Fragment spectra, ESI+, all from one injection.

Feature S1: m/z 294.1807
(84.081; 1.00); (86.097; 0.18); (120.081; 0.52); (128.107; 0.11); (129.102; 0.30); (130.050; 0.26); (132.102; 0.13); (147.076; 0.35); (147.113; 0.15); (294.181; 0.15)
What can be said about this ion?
Main product ions: 147.076 C5H11N2O3+, 130.050 C5H8NO3+, 129.102 C6H13N2O+, 120.081 C8H10N+, 86.097 C5H12N+, 84.081 C5H10N+. Composition C15H24N3O3+; not identified further. (p = 1.00). RT = 0.4 min

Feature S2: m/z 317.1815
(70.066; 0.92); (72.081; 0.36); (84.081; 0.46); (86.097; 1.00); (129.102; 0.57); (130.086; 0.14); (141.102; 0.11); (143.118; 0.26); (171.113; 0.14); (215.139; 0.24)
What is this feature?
Fragment formulas: 129.102 C6H13N2O+, 86.097 C5H12N+, 84.081 C5H10N+, 70.066 C4H8N+. Ion C13H25N4O5+, likely [M+H]+ of C13H24N4O5; structure open. (p = 0.96). RT = 0.5 min

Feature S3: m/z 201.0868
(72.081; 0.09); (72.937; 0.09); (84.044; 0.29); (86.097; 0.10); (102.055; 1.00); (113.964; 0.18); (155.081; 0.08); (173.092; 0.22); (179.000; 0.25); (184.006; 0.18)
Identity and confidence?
Composition C8H13N2O4+; not identified further. (p = 1.00). RT = 1.1 min

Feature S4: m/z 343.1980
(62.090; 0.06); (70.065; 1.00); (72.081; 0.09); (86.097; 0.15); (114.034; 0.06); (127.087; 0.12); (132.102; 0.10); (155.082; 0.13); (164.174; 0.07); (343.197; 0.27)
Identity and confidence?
Fragments: 155.082 C7H11N2O2+, 132.102 C6H14NO2+, 127.087 C6H11N2O+, 86.097 C5H12N+, 72.081 C4H10N+, 70.065 C4H8N+. Ion C15H27N4O5+, likely [M+H]+ of C15H26N4O5; structure open. (p = 0.94). RT = 1.2 min.
Candidates for C15H26N4O5 [M+H]+, with the chance of each: CC(NC(=O)C1CCCN1C(=O)CNC(=O)C(N)C(C)C)C(=O)O (in silico), p=23%; other, p=77%

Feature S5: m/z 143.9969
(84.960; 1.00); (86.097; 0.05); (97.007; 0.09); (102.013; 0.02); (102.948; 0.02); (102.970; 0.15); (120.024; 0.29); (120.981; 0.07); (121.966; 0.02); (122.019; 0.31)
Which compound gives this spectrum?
Unknown. RT = 1.9 min

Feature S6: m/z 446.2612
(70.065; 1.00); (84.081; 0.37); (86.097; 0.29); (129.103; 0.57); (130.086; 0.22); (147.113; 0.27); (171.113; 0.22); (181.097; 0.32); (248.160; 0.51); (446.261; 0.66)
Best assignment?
Fragment formulas: 248.160 C10H22N3O4+, 181.097 C9H13N2O2+, 129.103 C6H13N2O+, 86.097 C5H12N+, 84.081 C5H10N+, 70.065 C4H8N+. Ion C19H36N5O7+, likely [M+H]+ of C19H35N5O7; structure open. (p = 1.00). RT = 2.1 min.
Candidates for C19H35N5O7 [M+H]+, with the chance of each: CC(O)C(NC(=O)C1CCCN1)C(=O)NC(C(=O)NC(CCCCN)C(=O)O)C(C)O (in silico), p=22%; other, p=78%

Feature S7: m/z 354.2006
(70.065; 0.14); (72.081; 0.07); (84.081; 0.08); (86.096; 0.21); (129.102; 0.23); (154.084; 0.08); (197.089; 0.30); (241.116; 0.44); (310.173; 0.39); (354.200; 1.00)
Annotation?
Fragments: 310.173 C13H25N3NaO4+, 241.116 C9H18N2NaO4+, 197.089 C7H14N2NaO3+, 129.102 C6H13N2O+. Ion C15H29N3NaO5+, likely [M+Na]+ of C15H29N3O5; structure open. (p = 0.93). RT = 2.1 min.
Candidates for C15H29N3O5 [M+Na]+, with the chance of each: Thr-Val-Leu, CC(C)CC(NC(=O)C(NC(=O)C(N)C(C)O)C(C)C)C(=O)O, p=8%; Thr-Val-Ile, CCC(C)C(NC(=O)C(NC(=O)C(N)C(C)O)C(C)C)C(=O)O, p=4%; other, p=88%

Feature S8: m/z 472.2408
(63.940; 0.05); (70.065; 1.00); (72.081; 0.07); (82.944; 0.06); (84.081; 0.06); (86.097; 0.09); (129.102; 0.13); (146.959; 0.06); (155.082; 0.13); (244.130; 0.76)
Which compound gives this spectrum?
Fragment formulas: 244.130 C10H18N3O4+, 155.082 C7H11N2O2+, 129.102 C6H13N2O+, 86.097 C5H12N+, 72.081 C4H10N+, 70.065 C4H8N+. Composition C20H34N5O8+; not identified further. (p = 0.95). RT = 2.1 min

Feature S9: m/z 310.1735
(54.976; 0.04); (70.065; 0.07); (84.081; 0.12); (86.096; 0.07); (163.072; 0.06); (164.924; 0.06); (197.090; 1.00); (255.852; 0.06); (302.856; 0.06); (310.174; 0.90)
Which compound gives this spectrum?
Peaks explained: 197.090 C7H14N2NaO3+, 84.081 C5H10N+. Ion C13H25N3NaO4+, likely [M+Na]+ of C13H25N3O4; structure open. (p = 0.95). RT = 2.1 min

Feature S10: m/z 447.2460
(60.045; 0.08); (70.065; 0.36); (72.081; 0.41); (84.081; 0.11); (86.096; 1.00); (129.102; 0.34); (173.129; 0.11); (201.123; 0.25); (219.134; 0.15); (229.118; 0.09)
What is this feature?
Fragments: 129.102 C6H13N2O+, 86.096 C5H12N+, 72.081 C4H10N+, 70.065 C4H8N+. Ion C19H35N4O8+, likely [M+H]+ of C19H34N4O8; structure open. Likely class: Polypeptides. (p = 0.91). RT = 2.4 min.
Candidates for C19H34N4O8 [M+H]+, with the chance of each: CCC(C)C(NC(=O)C(CO)NC(=O)C(CC(=O)O)NC(=O)C(N)CC(C)C)C(=O)O (in silico), p=8%; CC(C)CC(N)C(=O)NC(CC(=O)O)C(=O)NC(CO)C(=O)NC(CC(C)C)C(=O)O (in silico), p=4%; other, p=88%

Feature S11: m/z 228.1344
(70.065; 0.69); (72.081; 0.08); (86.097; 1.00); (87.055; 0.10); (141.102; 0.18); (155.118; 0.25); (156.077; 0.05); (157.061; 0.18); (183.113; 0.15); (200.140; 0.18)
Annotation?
Composition C10H18N3O3+; not identified further. This ion alone may not settle the call. (p = 0.93). RT = 2.6 min

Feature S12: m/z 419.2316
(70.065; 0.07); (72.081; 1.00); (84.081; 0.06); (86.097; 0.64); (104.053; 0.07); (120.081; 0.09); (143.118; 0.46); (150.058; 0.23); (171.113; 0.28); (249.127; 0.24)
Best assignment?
Main product ions: 171.113 C8H15N2O2+, 143.118 C7H15N2O+, 86.097 C5H12N+, 72.081 C4H10N+. Ion C18H35N4O5S+, likely [M+H]+ of C18H34N4O5S; structure open. (p = 0.95). RT = 2.7 min.
Candidates for C18H34N4O5S [M+H]+, with the chance of each: CCC(C)C(NC(=O)CN)C(=O)NC(C(=O)NC(CCSC)C(=O)O)C(C)C (in silico), p=19%; other, p=81%

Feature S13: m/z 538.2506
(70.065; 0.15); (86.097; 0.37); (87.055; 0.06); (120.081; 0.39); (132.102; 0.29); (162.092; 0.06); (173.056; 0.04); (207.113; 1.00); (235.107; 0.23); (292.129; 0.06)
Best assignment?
Main product ions: 207.113 C11H15N2O2+, 120.081 C8H10N+. Ion C24H36N5O9+, likely [M+H]+ of C24H35N5O9; structure open. (p = 0.97). RT = 3.0 min.
Candidates for C24H35N5O9 [M+H]+, with the chance of each: CC(C)CC(NC(=O)C(CC(=O)O)NC(=O)CNC(=O)C(Cc1ccccc1)NC(=O)C(N)CO)C(=O)O (in silico), p=10%; CCC(C)C(NC(=O)C(CC(=O)O)NC(=O)CNC(=O)C(Cc1ccccc1)NC(=O)C(N)CO)C(=O)O (in silico), p=3%; other, p=87%

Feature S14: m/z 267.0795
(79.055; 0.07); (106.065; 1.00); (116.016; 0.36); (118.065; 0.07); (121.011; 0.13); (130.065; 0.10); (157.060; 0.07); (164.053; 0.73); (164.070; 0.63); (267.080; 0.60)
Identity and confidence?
Fragments: 164.070 C9H10NO2+, 164.053 C9H10NS+, 106.065 C7H8N+. Ion C12H15N2O3S+, likely [M+H]+ of C12H14N2O3S; structure open. (p = 0.92). RT = 3.0 min.
Candidates for C12H14N2O3S [M+H]+, with the chance of each: O=C(O)CNC(=O)C1CSC(c2ccccc2)N1 (in silico), p=20%; (2-aminoacetyl) 2-phenyl-1,3-thiazolidine-4-carboxylate, NCC(=O)OC(=O)C1CSC(c2ccccc2)N1, p=4%; other, p=76%

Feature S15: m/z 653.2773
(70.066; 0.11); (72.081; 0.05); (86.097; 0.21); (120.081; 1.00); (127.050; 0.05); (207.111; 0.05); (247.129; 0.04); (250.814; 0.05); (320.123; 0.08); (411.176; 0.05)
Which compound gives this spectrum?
Fragments: 127.050 C5H7N2O2+, 120.081 C8H10N+, 86.097 C5H12N+, 70.066 C4H8N+. Ion C28H41N6O12+, likely [M+H]+ of C28H40N6O12; structure open. (p = 0.95). RT = 3.0 min

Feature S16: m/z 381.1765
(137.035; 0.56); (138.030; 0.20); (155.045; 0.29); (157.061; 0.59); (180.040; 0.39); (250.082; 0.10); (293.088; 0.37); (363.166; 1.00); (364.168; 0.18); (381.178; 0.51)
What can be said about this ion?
Fragment formulas: 363.166 C17H23N4O5+, 157.061 C6H9N2O3+, 137.035 C6H5N2O2+. Ion C17H25N4O6+, likely [M+H]+ of C17H24N4O6; structure open. (p = 0.95). RT = 3.7 min

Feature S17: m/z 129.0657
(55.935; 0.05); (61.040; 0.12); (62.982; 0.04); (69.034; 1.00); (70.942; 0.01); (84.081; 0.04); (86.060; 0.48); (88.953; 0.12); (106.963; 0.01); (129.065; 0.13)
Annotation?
Peaks explained: 86.060 C4H8NO+, 69.034 C4H5O+. Composition C5H9N2O2+; not identified further. Possibly formed in the source. (p = 1.00). RT = 4.0 min

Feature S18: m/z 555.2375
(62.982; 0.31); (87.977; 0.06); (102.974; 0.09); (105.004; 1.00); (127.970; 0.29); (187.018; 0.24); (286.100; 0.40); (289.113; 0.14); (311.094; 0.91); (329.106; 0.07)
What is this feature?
Unknown. RT = 4.2 min

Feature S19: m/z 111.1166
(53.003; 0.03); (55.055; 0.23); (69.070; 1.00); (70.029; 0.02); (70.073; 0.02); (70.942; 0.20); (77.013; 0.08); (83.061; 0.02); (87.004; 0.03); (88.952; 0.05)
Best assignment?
Peaks explained: 69.070 C5H9+, 55.055 C4H7+. Composition C8H15+; not identified further. (p = 1.00). RT = 4.2 min

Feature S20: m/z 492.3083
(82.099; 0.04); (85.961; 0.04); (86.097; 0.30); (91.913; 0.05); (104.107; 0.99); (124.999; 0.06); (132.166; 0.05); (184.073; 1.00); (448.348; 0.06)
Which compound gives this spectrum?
Peaks explained: 184.073 C5H15NO4P+, 104.107 C5H14NO+, 86.097 C5H12N+. Fragments are those of a lysophosphatidylcholine. Mass fits LPC 16:2, C24H46NO7P, as [M+H]+. RT = 5.5 min

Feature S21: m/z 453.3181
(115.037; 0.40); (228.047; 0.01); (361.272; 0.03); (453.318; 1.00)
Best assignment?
Peaks explained: 361.272 C21H38NaO3+, 115.037 C3H8NaO3+. Composition C24H46NaO6+; not identified further. (p = 0.92). RT = 6.6 min

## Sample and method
Sample origin: Rattus
Instrument: Q Exactive
Preparation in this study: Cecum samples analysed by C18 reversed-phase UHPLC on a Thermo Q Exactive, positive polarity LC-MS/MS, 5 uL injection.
Material: cecum
Method: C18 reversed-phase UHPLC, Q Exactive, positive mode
Study: SEED - Rat Cecum
Keywords: SEED, CMI, rat, cecum
